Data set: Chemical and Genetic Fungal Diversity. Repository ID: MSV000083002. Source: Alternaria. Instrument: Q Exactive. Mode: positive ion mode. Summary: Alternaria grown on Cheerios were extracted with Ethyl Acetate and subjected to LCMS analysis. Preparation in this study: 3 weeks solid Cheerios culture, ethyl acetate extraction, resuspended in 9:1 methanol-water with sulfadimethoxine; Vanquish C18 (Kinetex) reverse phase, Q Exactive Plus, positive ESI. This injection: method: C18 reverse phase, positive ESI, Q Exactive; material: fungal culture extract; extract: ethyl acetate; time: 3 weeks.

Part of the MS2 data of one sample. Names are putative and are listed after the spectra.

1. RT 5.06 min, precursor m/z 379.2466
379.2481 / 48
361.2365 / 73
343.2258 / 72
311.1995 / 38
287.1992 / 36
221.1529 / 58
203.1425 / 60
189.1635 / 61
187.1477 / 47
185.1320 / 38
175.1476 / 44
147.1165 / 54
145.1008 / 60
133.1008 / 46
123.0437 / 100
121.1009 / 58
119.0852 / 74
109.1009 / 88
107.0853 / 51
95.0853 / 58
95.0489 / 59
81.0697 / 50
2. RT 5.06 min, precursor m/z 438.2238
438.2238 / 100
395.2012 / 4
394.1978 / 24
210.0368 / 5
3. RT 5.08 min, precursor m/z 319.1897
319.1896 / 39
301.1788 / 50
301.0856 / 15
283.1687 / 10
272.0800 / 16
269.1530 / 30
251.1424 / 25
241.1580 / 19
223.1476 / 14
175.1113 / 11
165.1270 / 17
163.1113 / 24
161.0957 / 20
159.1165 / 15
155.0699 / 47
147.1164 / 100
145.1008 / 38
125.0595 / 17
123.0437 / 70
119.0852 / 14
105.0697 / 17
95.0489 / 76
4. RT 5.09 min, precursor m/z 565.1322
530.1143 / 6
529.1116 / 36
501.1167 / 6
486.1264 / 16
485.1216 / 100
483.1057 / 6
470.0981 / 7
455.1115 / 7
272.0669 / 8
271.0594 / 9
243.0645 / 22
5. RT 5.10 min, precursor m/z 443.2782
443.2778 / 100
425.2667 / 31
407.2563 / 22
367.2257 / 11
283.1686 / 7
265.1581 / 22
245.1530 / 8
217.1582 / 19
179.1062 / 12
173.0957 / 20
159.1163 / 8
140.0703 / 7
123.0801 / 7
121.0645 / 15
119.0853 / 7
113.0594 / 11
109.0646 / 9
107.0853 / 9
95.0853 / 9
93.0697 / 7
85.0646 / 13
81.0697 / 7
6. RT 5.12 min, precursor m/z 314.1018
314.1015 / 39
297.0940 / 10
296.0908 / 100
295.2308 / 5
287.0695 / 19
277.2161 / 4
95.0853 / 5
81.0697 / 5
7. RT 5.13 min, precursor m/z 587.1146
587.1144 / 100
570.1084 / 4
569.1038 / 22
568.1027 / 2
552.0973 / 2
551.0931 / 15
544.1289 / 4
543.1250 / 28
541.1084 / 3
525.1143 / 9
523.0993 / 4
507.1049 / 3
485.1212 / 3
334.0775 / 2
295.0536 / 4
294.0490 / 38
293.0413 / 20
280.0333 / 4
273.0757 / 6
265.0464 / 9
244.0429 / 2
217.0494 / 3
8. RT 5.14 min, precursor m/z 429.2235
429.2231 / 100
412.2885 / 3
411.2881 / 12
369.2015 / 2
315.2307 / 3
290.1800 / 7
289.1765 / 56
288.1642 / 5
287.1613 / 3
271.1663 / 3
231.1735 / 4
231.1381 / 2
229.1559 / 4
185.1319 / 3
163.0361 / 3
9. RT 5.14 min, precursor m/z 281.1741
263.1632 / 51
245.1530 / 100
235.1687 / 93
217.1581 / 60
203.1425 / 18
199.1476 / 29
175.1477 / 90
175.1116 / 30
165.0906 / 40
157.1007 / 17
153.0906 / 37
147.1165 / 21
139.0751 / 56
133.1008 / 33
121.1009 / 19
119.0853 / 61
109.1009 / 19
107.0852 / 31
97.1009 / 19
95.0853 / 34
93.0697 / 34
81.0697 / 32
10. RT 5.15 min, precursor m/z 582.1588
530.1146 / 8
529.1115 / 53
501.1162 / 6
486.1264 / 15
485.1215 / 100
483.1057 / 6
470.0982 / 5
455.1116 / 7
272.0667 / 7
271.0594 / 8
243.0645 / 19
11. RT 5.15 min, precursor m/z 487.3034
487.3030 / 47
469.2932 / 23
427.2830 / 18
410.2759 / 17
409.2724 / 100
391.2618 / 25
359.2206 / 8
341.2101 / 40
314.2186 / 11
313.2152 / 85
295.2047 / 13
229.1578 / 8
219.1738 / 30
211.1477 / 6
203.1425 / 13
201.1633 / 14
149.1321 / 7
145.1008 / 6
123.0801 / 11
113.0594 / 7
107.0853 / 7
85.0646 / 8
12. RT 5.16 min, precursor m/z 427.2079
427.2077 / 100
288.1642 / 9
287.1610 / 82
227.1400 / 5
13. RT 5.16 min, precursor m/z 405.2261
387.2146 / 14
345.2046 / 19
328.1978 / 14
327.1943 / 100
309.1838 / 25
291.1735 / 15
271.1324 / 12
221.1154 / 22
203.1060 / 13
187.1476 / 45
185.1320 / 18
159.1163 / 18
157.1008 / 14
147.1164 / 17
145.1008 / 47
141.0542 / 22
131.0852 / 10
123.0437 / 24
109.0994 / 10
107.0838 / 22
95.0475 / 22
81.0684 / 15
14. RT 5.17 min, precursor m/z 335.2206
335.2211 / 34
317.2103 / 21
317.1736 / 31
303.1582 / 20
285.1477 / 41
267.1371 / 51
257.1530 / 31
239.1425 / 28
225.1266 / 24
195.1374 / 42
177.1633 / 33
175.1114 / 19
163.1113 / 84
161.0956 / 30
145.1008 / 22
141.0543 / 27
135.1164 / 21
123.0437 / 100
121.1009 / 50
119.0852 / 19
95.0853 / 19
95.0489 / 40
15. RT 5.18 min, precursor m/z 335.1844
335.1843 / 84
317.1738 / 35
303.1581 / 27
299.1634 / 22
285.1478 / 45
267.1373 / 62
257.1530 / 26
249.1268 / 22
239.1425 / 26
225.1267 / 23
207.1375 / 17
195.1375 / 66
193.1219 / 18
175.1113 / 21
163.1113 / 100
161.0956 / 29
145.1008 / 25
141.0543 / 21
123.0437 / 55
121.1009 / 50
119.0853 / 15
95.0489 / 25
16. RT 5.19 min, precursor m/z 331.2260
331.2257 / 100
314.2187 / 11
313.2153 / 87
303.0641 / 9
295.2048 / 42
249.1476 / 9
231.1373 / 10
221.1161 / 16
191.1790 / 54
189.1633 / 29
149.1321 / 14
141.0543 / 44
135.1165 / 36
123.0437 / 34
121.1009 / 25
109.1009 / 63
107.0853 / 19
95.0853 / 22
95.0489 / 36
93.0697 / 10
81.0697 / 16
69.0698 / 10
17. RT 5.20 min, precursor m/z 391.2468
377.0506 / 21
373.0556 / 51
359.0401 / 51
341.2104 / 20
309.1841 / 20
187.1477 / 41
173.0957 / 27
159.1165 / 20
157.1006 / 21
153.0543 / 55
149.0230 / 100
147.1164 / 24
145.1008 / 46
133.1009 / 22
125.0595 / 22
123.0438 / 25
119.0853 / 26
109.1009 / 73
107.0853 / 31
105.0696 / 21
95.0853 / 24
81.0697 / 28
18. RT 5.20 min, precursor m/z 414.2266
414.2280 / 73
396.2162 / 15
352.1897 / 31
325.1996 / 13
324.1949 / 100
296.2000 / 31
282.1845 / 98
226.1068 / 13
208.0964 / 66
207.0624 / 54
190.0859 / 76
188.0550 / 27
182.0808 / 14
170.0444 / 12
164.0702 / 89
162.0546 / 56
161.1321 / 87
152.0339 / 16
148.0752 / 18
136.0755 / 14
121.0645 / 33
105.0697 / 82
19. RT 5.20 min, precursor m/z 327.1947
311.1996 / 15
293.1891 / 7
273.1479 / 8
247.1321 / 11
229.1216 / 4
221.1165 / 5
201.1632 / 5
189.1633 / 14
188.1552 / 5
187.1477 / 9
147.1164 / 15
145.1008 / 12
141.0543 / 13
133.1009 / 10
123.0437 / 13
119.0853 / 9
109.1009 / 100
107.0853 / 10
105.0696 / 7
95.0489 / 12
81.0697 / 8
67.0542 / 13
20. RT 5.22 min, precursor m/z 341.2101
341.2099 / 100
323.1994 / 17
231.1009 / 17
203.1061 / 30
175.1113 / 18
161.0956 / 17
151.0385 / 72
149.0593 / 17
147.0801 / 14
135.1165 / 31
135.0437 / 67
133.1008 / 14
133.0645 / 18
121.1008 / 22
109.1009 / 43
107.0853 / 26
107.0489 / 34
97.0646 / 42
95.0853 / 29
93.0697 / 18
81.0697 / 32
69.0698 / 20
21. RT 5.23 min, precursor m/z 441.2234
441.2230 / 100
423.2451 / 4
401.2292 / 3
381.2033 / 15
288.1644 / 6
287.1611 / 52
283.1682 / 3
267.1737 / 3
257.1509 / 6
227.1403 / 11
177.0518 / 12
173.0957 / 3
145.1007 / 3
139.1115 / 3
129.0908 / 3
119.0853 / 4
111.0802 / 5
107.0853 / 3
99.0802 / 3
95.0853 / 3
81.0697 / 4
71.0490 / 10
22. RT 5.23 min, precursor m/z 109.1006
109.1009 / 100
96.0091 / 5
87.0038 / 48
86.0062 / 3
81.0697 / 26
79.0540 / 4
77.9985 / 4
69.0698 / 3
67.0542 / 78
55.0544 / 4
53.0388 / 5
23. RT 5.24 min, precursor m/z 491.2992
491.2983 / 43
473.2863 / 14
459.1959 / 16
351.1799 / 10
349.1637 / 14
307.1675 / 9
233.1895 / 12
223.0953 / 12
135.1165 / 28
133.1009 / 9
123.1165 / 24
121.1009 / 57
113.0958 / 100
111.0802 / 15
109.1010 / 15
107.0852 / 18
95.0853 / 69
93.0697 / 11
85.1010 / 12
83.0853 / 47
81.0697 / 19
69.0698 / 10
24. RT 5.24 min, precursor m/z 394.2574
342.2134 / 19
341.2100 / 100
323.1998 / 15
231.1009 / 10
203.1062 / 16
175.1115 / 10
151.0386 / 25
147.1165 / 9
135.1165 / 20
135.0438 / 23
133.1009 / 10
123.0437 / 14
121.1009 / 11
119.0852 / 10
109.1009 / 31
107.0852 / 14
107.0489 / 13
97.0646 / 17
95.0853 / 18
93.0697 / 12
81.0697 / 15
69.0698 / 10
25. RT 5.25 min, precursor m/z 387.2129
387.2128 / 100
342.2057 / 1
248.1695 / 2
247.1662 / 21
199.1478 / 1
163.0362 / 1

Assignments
1 (379.2466): Composition C22H35O5+; not identified further. Likely class: Prenol lipids.
Annotated peaks: 379.2481: C22H35O5+ (precursor) | 361.2365: C22H33O4+ (H2O lost) | 343.2258: C22H31O3+ (2 H2O lost) | 311.1995: C21H27O2+ (CH8O3 lost) | 287.1992: C19H27O2+ (C3H8O3 lost) | 221.1529: C14H21O2+ | 203.1425: C14H19O+ | 189.1635: C14H21+ | 187.1477: C14H19+ | 185.1320: C14H17+ | 175.1476: C13H19+ | 147.1165: C11H15+ | 145.1008: C11H13+ | 133.1008: C10H13+ | 123.0437: C7H7O2+ | 119.0852: C9H11+ | 109.1009: C8H13+ | 107.0853: C8H11+ | 95.0853: C7H11+ | 95.0489: C6H7O+ | 81.0697: C6H9+
2 (438.2238): Likely formula C24H33NO5 ([M+Na]+, ion C24H33NNaO5+). Estimated probability 0.95.
Annotated peaks: 438.2238: C24H33NNaO5+ (precursor) | 394.1978: C22H29NNaO4+ (C2H4O lost) | 210.0368: C7H9NNaO5+
3 (319.1897): Composition C19H27O4+; not identified further. Estimated probability 0.99.
Annotated peaks: 319.1896: C19H27O4+ (precursor) | 301.1788: C19H25O3+ (H2O lost) | 283.1687: C19H23O2+ (2 H2O lost) | 269.1530: C18H21O2+ (CH6O2 lost) | 251.1424: C18H19O+ (CH8O3 lost) | 241.1580: C17H21O+ (C2H6O3 lost) | 223.1476: C17H19+ (C2H8O4 lost) | 175.1113: C12H15O+ | 165.1270: C11H17O+ | 163.1113: C11H15O+ | 161.0957: C11H13O+ | 159.1165: C12H15+ | 155.0699: C8H11O3+ | 147.1164: C11H15+ | 145.1008: C11H13+ | 125.0595: C7H9O2+ | 123.0437: C7H7O2+ | 119.0852: C9H11+ | 105.0697: C8H9+ | 95.0489: C6H7O+
4 (565.1322): Likely formula C29H24O12 ([M+H]+, ion C29H25O12+). Estimated probability 0.99.
Annotated peaks: 529.1116: C29H21O10+ (2 H2O lost) | 501.1167: C28H21O9+ (CH2O2 + H2O lost) | 485.1216: C28H21O8+ (CH4O4 lost) | 483.1057: C28H19O8+ (CH6O4 lost) | 455.1115: C27H19O7+ | 271.0594: C15H11O5+ | 243.0645: C14H11O4+
Possible structures for C29H24O12 [M+H]+ (probability): COc1cc(O)c(C(=O)O)c(-c2c(C)cc(O)c(O)c2-c2c(O)c(O)cc(C)c2-c2cc(O)cc(O)c2C(=O)O)c1 (in silico) 13% | other 87%
5 (443.2782): Composition C27H39O5+; not identified further.
Annotated peaks: 443.2778: C27H39O5+ (precursor) | 425.2667: C27H37O4+ (H2O lost) | 407.2563: C27H35O3+ (2 H2O lost) | 367.2257: C24H31O3+ (C3H8O2 lost) | 283.1686: C19H23O2+ | 265.1581: C19H21O+ | 245.1530: C16H21O2+ | 217.1582: C15H21O+ | 179.1062: C11H15O2+ | 173.0957: C12H13O+ | 159.1163: C12H15+ | 123.0801: C8H11O+ | 121.0645: C8H9O+ | 119.0853: C9H11+ | 113.0594: C6H9O2+ | 109.0646: C7H9O+ | 107.0853: C8H11+ | 95.0853: C7H11+ | 93.0697: C7H9+ | 85.0646: C5H9O+ | 81.0697: C6H9+
6 (314.1018): Likely formula C17H15NO5 ([M+H]+, ion C17H16NO5+).
Annotated peaks: 314.1015: C17H16NO5+ (precursor) | 296.0908: C17H14NO4+ (H2O lost) | 95.0853: C7H11+ | 81.0697: C6H9+
7 (587.1146): Likely formula C29H24O12 ([M+Na]+, ion C29H24NaO12+). Estimated probability 0.92.
Annotated peaks: 587.1144: C29H24NaO12+ (precursor) | 569.1038: C29H22NaO11+ (H2O lost) | 543.1250: C28H24NaO10+ (CO2 lost) | 541.1084: C28H22NaO10+ (CH2O2 lost) | 525.1143: C28H22NaO9+ (CH2O3 lost) | 523.0993: C28H20NaO9+ (CH2O2 + H2O lost) | 507.1049: C28H20NaO8+ (CH4O4 lost) | 485.1212: C28H21O8+ | 294.0490: C15H11NaO5+• | 293.0413: C15H10NaO5+ | 280.0333: C14H9NaO5+• | 273.0757: C15H13O5+ | 265.0464: C14H10NaO4+ | 217.0494: C12H9O4+
8 (429.2235): Likely formula C23H34O6 ([M+Na]+, ion C23H34NaO6+). Estimated probability 0.93.
Annotated peaks: 429.2231: C23H34NaO6+ (precursor) | 369.2015: C21H30NaO4+ (C2H4O2 lost) | 315.2307: C21H31O2+ | 289.1765: C16H26NaO3+ | 287.1613: C16H24NaO3+ | 271.1663: C16H24NaO2+ | 231.1735: C16H23O+ | 231.1381: C15H19O2+ | 229.1559: C14H22NaO+ | 185.1319: C14H17+ | 163.0361: C7H8NaO3+
9 (281.1741): Likely formula C16H24O4 ([M+H]+, ion C16H25O4+). Estimated probability 0.97.
Annotated peaks: 263.1632: C16H23O3+ (H2O lost) | 245.1530: C16H21O2+ (2 H2O lost) | 235.1687: C15H23O2+ (CH2O2 lost) | 217.1581: C15H21O+ (CH2O2 + H2O lost) | 203.1425: C14H19O+ (C2H6O3 lost) | 199.1476: C15H19+ (CH6O4 lost) | 175.1477: C13H19+ | 175.1116: C12H15O+ | 165.0906: C10H13O2+ | 153.0906: C9H13O2+ | 147.1165: C11H15+ | 139.0751: C8H11O2+ | 133.1008: C10H13+ | 119.0853: C9H11+ | 109.1009: C8H13+ | 107.0852: C8H11+ | 97.1009: C7H13+ | 95.0853: C7H11+ | 93.0697: C7H9+ | 81.0697: C6H9+
Possible structures for C16H24O4 [M+H]+ (probability): CC1CCCC=CC2CC(O)CC2C(O)C=CC(=O)O1 24% | CC12CCC3C(C)(C(=O)O)CCCC3(C)C1CC(=O)O2 3% | other 73%
10 (582.1588): Likely formula C29H24O12 ([M+NH4]+, ion C29H28NO12+).
Annotated peaks: 529.1115: C29H21O10+ (2 H2O + NH3 lost) | 501.1162: C28H21O9+ (CH7NO3 lost) | 485.1215: C28H21O8+ (CH7NO4 lost) | 483.1057: C28H19O8+ (CH9NO4 lost) | 455.1116: C27H19O7+ | 271.0594: C15H11O5+ | 243.0645: C14H11O4+
11 (487.3034): Composition C29H43O6+; not identified further. Estimated probability 1.00.
Annotated peaks: 487.3030: C29H43O6+ (precursor) | 469.2932: C29H41O5+ (H2O lost) | 427.2830: C27H39O4+ (C2H4O2 lost) | 409.2724: C27H37O3+ (C2H6O3 lost) | 391.2618: C27H35O2+ (C2H8O4 lost) | 359.2206: C22H31O4+ | 341.2101: C22H29O3+ | 313.2152: C21H29O2+ | 295.2047: C21H27O+ | 229.1578: C16H21O+ | 219.1738: C15H23O+ | 211.1477: C16H19+ | 203.1425: C14H19O+ | 201.1633: C15H21+ | 149.1321: C11H17+ | 145.1008: C11H13+ | 123.0801: C8H11O+ | 113.0594: C6H9O2+ | 107.0853: C8H11+ | 85.0646: C5H9O+
12 (427.2079): Likely formula C23H32O6 ([M+Na]+, ion C23H32NaO6+).
Annotated peaks: 427.2077: C23H32NaO6+ (precursor) | 287.1610: C16H24NaO3+ | 227.1400: C14H20NaO+
13 (405.2261): Composition C23H33O6+; not identified further. Estimated probability 1.00.
Annotated peaks: 387.2146: C23H31O5+ (H2O lost) | 345.2046: C21H29O4+ (C2H4O2 lost) | 327.1943: C21H27O3+ (C2H6O3 lost) | 309.1838: C21H25O2+ (C2H8O4 lost) | 291.1735: C21H23O+ | 271.1324: C17H19O3+ | 203.1060: C13H15O2+ | 187.1476: C14H19+ | 185.1320: C14H17+ | 159.1163: C12H15+ | 157.1008: C12H13+ | 147.1164: C11H15+ | 145.1008: C11H13+ | 141.0542: C7H9O3+ | 131.0852: C10H11+ | 123.0437: C7H7O2+
14 (335.2206): Composition C20H31O4+; not identified further.
Annotated peaks: 335.2211: C20H31O4+ (precursor) | 317.2103: C20H29O3+ (H2O lost) | 257.1530: C17H21O2+ (C3H10O2 lost) | 239.1425: C17H19O+ (C3H12O3 lost) | 195.1374: C12H19O2+ | 177.1633: C13H21+ | 175.1114: C12H15O+ | 163.1113: C11H15O+ | 161.0956: C11H13O+ | 145.1008: C11H13+ | 141.0543: C7H9O3+ | 135.1164: C10H15+ | 123.0437: C7H7O2+ | 119.0852: C9H11+ | 95.0853: C7H11+ | 95.0489: C6H7O+
15 (335.1844): Composition C19H27O5+; not identified further. Estimated probability 1.00.
Annotated peaks: 335.1843: C19H27O5+ (precursor) | 317.1738: C19H25O4+ (H2O lost) | 303.1581: C18H23O4+ (CH4O lost) | 299.1634: C19H23O3+ (2 H2O lost) | 285.1478: C18H21O3+ (CH6O2 lost) | 267.1373: C18H19O2+ (CH8O3 lost) | 257.1530: C17H21O2+ (C2H6O3 lost) | 249.1268: C18H17O+ (CH10O4 lost) | 239.1425: C17H19O+ (C2H8O4 lost) | 225.1267: C16H17O+ | 207.1375: C13H19O2+ | 195.1375: C12H19O2+ | 193.1219: C12H17O2+ | 175.1113: C12H15O+ | 163.1113: C11H15O+ | 161.0956: C11H13O+ | 145.1008: C11H13+ | 141.0543: C7H9O3+ | 123.0437: C7H7O2+ | 119.0853: C9H11+ | 95.0489: C6H7O+
16 (331.2260): Composition C21H31O3+; not identified further. Estimated probability 1.00.
Annotated peaks: 331.2257: C21H31O3+ (precursor) | 313.2153: C21H29O2+ (H2O lost) | 295.2048: C21H27O+ (2 H2O lost) | 249.1476: C15H21O3+ (C6H10 lost) | 231.1373: C15H19O2+ | 221.1161: C13H17O3+ | 191.1790: C14H23+ | 189.1633: C14H21+ | 149.1321: C11H17+ | 141.0543: C7H9O3+ | 135.1165: C10H15+ | 123.0437: C7H7O2+ | 109.1009: C8H13+ | 107.0853: C8H11+ | 95.0853: C7H11+ | 95.0489: C6H7O+ | 93.0697: C7H9+ | 81.0697: C6H9+ | 69.0698: C5H9+
17 (391.2468): Composition C23H35O5+; not identified further. Likely class: Prenol lipids. Estimated probability 1.00.
Annotated peaks: 341.2104: C22H29O3+ (CH6O2 lost) | 309.1841: C21H25O2+ (C2H10O3 lost) | 187.1477: C14H19+ | 173.0957: C12H13O+ | 159.1165: C12H15+ | 157.1006: C12H13+ | 153.0543: C8H9O3+ | 149.0230: C8H5O3+ | 147.1164: C11H15+ | 145.1008: C11H13+ | 133.1009: C10H13+ | 125.0595: C7H9O2+ | 123.0438: C7H7O2+ | 119.0853: C9H11+ | 109.1009: C8H13+ | 107.0853: C8H11+ | 105.0696: C8H9+ | 95.0853: C7H11+ | 81.0697: C6H9+
18 (414.2266): Composition C24H32NO5+; not identified further. Estimated probability 0.99.
Annotated peaks: 414.2280: C24H32NO5+ (precursor) | 396.2162: C24H30NO4+ (H2O lost) | 352.1897: C22H26NO3+ (C2H6O2 lost) | 324.1949: C21H26NO2+ (C3H6O3 lost) | 296.2000: C20H26NO+ | 282.1845: C19H24NO+ | 226.1068: C11H16NO4+ | 208.0964: C11H14NO3+ | 190.0859: C11H12NO2+ | 188.0550: C7H10NO5+ | 182.0808: C9H12NO3+ | 170.0444: C7H8NO4+ | 164.0702: C9H10NO2+ | 162.0546: C9H8NO2+ | 161.1321: C12H17+ | 152.0339: C7H6NO3+ | 148.0752: C9H10NO+ | 136.0755: C8H10NO+ | 121.0645: C8H9O+ | 105.0697: C8H9+
19 (327.1947): Composition C21H27O3+; not identified further. Likely class: Prenol lipids. May be an in-source fragment of 13.
Annotated peaks: 273.1479: C17H21O3+ (C4H6 lost) | 247.1321: C15H19O3+ (C6H8 lost) | 229.1216: C15H17O2+ (C6H10O lost) | 221.1165: C13H17O3+ | 201.1632: C15H21+ | 189.1633: C14H21+ | 187.1477: C14H19+ | 147.1164: C11H15+ | 145.1008: C11H13+ | 141.0543: C7H9O3+ | 133.1009: C10H13+ | 123.0437: C7H7O2+ | 119.0853: C9H11+ | 109.1009: C8H13+ | 107.0853: C8H11+ | 105.0696: C8H9+ | 95.0489: C6H7O+ | 81.0697: C6H9+ | 67.0542: C5H7+
20 (341.2101): Composition C22H29O3+; not identified further.
Annotated peaks: 341.2099: C22H29O3+ (precursor) | 323.1994: C22H27O2+ (H2O lost) | 231.1009: C14H15O3+ | 203.1061: C13H15O2+ | 175.1113: C12H15O+ | 161.0956: C11H13O+ | 151.0385: C8H7O3+ | 149.0593: C9H9O2+ | 147.0801: C10H11O+ | 135.1165: C10H15+ | 135.0437: C8H7O2+ | 133.1008: C10H13+ | 133.0645: C9H9O+ | 109.1009: C8H13+ | 107.0853: C8H11+ | 107.0489: C7H7O+ | 97.0646: C6H9O+ | 95.0853: C7H11+ | 93.0697: C7H9+ | 81.0697: C6H9+ | 69.0698: C5H9+
21 (441.2234): Likely formula C24H34O6 ([M+Na]+, ion C24H34NaO6+). Estimated probability 0.96.
Annotated peaks: 441.2230: C24H34NaO6+ (precursor) | 381.2033: C22H30NaO4+ (C2H4O2 lost) | 287.1611: C16H24NaO3+ | 283.1682: C19H23O2+ | 267.1737: C19H23O+ | 257.1509: C15H22NaO2+ | 227.1403: C14H20NaO+ | 177.0518: C8H10NaO3+ | 173.0957: C12H13O+ | 145.1007: C11H13+ | 139.1115: C9H15O+ | 129.0908: C7H13O2+ | 119.0853: C9H11+ | 111.0802: C7H11O+ | 107.0853: C8H11+ | 99.0802: C6H11O+ | 95.0853: C7H11+ | 81.0697: C6H9+ | 71.0490: C4H7O+
22 (109.1006): Composition C8H13+; not identified further. Estimated probability 1.00.
Annotated peaks: 109.1009: C8H13+ (precursor) | 81.0697: C6H9+ (C2H4 lost) | 79.0540: C6H7+ (C2H6 lost) | 69.0698: C5H9+ (C3H4 lost) | 67.0542: C5H7+ (C3H6 lost) | 55.0544: C4H7+ (C4H6 lost) | 53.0388: C4H5+ (C4H8 lost)
23 (491.2992): Composition C28H43O7+; not identified further.
Annotated peaks: 491.2983: C28H43O7+ (precursor) | 351.1799: C19H27O6+ | 349.1637: C19H25O6+ | 233.1895: C16H25O+ | 223.0953: C12H15O4+ | 135.1165: C10H15+ | 133.1009: C10H13+ | 123.1165: C9H15+ | 113.0958: C7H13O+ | 111.0802: C7H11O+ | 109.1010: C8H13+ | 107.0852: C8H11+ | 95.0853: C7H11+ | 93.0697: C7H9+ | 85.1010: C6H13+ | 83.0853: C6H11+ | 81.0697: C6H9+ | 69.0698: C5H9+
24 (394.2574): Likely formula C22H32O5 ([M+NH4]+, ion C22H36NO5+). Estimated probability 0.99.
Annotated peaks: 341.2100: C22H29O3+ (2 H2O + NH3 lost) | 323.1998: C22H27O2+ (H9NO3 lost) | 203.1062: C13H15O2+ | 175.1115: C12H15O+ | 151.0386: C8H7O3+ | 147.1165: C11H15+ | 135.1165: C10H15+ | 135.0438: C8H7O2+ | 133.1009: C10H13+ | 123.0437: C7H7O2+ | 119.0852: C9H11+ | 109.1009: C8H13+ | 107.0852: C8H11+ | 107.0489: C7H7O+ | 97.0646: C6H9O+ | 95.0853: C7H11+ | 93.0697: C7H9+ | 81.0697: C6H9+ | 69.0698: C5H9+
25 (387.2129): Likely formula C21H32O5 ([M+Na]+, ion C21H32NaO5+). Estimated probability 0.97.
Annotated peaks: 387.2128: C21H32NaO5+ (precursor) | 247.1662: C14H24NaO2+ | 199.1478: C15H19+ | 163.0362: C7H8NaO3+
Possible structures for C21H32O5 [M+Na]+ (probability): Talarolutin B, CC1CC(=O)C2=C(O1)OC1(C)CCC3C(C)(C)C(O)CC(O)C3(C)C1C2 21% | Tricycloalternarene 6a, CC(CCC(O)C(C)(C)O)C1=CCC2(C)OC3=C(CC12)C(=O)CCC3O 11% | Tricycloalternarene E, CC(CO)CCCC(C)C1=CCC2(C)OC3=C(CC12O)C(=O)C(O)CC3 11% | Tricycloalternarene 6b, CC(CCC(O)C(C)(C)O)C1=CCC2(C)OC3=C(CC12)C(=O)C(O)CC3 8% | other 49%
